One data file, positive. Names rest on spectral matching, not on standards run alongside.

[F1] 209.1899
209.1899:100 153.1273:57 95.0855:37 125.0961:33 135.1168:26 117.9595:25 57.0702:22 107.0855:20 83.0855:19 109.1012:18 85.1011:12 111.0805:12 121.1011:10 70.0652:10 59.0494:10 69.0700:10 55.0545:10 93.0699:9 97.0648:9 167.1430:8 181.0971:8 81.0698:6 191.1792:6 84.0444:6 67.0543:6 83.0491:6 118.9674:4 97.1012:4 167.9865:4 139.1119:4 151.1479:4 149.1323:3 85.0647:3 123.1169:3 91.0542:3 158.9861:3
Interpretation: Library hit: 2,4,7,9-Tetramethyl-5-decyne-4,7-diol; C14H26O2; [M+H-H2O]+; CC(C)CC(C)(O)C#CC(C)(O)CC(C)C. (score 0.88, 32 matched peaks). Retention 5.8 min.

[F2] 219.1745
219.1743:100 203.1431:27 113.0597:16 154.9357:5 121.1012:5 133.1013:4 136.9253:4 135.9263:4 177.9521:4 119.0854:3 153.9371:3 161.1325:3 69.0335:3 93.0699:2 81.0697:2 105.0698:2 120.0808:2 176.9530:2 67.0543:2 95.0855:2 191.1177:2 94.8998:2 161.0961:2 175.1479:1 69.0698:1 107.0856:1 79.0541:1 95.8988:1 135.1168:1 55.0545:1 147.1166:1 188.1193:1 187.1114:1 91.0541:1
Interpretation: Assigned ions: 203.1431 C14H19O+, 121.1012 C9H13+. Composition C15H23O+; not identified further. (p = 0.98). Retention 5.8 min.

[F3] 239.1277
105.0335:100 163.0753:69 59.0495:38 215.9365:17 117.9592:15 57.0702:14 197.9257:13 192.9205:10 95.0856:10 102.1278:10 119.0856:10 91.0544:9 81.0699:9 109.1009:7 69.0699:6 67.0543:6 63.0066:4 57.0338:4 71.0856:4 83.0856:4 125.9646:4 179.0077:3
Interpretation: Likely formula C13H18O4 ([M+H]+, ion C13H19O4+). Class: Benzene and substituted derivatives. (p = 0.96). Retention 5.8 min.

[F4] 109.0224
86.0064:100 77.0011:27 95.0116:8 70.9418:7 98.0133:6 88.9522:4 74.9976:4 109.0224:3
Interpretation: No confident match or formula. Retention 5.9 min.

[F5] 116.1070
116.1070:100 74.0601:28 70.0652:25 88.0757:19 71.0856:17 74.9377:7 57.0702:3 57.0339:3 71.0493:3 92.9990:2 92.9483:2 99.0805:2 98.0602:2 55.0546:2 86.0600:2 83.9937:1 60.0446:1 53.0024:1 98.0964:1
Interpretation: Fragments: 88.0757 C4H10NO+, 74.0601 C3H8NO+, 70.0652 C4H8N+. Composition C6H14NO+; not identified further. (p = 1.00). Retention 6.1 min.

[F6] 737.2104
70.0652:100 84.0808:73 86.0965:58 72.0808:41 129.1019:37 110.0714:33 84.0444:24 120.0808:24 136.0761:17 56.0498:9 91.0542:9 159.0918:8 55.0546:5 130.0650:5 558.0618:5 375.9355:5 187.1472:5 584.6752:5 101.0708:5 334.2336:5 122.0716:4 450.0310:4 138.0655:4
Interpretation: C23H41ClF3N4O17+ fits the precursor and fragments; [M+H]+ of C23H40ClF3N4O17. Structure not assigned. Retention 6.1 min.

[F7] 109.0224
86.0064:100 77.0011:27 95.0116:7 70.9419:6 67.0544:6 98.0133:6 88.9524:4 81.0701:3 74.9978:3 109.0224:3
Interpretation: Not annotated. Retention 6.1 min.

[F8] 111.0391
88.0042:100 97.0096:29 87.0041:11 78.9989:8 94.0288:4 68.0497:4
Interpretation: No annotation. Retention 6.5 min.

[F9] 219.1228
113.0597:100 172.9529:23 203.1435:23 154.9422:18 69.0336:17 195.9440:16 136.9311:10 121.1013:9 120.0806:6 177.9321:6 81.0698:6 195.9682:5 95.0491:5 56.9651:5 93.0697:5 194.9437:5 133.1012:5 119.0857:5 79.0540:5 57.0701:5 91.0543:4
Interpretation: Likely formula C10H18O5 ([M+H]+, ion C10H19O5+). (p = 0.95). Retention 6.7 min.

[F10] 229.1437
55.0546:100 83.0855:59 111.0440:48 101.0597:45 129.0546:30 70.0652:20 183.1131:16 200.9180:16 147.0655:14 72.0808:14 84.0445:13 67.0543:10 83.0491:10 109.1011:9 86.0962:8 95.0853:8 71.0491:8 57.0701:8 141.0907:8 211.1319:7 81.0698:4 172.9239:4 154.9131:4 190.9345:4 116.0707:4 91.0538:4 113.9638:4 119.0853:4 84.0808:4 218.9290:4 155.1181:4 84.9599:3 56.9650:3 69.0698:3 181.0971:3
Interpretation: Assigned ions: 147.0655 C6H11O4+, 129.0546 C6H9O3+, 111.0440 C6H7O2+, 101.0597 C5H9O2+, 83.0855 C6H11+, 55.0546 C4H7+. Formula only (level 4): C12H20O4, [M+H]+. Retention 6.9 min.

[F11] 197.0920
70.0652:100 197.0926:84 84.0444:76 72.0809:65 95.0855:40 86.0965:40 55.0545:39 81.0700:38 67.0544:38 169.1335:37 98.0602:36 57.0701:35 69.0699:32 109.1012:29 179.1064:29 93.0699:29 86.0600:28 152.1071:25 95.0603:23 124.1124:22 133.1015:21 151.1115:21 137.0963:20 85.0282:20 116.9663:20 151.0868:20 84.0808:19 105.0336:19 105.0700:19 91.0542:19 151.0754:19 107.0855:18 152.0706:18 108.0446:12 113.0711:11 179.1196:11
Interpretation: Composition C9H13N2O3+; not identified further. (p = 0.97). Retention 7.1 min.

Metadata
MS platform: Q Exactive
Study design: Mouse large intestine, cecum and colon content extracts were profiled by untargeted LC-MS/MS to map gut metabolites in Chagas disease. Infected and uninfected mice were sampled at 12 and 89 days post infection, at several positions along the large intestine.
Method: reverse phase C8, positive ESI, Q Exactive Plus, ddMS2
Run type: blank
Data set: Mice GIMap Large-Intestine Positive
MassIVE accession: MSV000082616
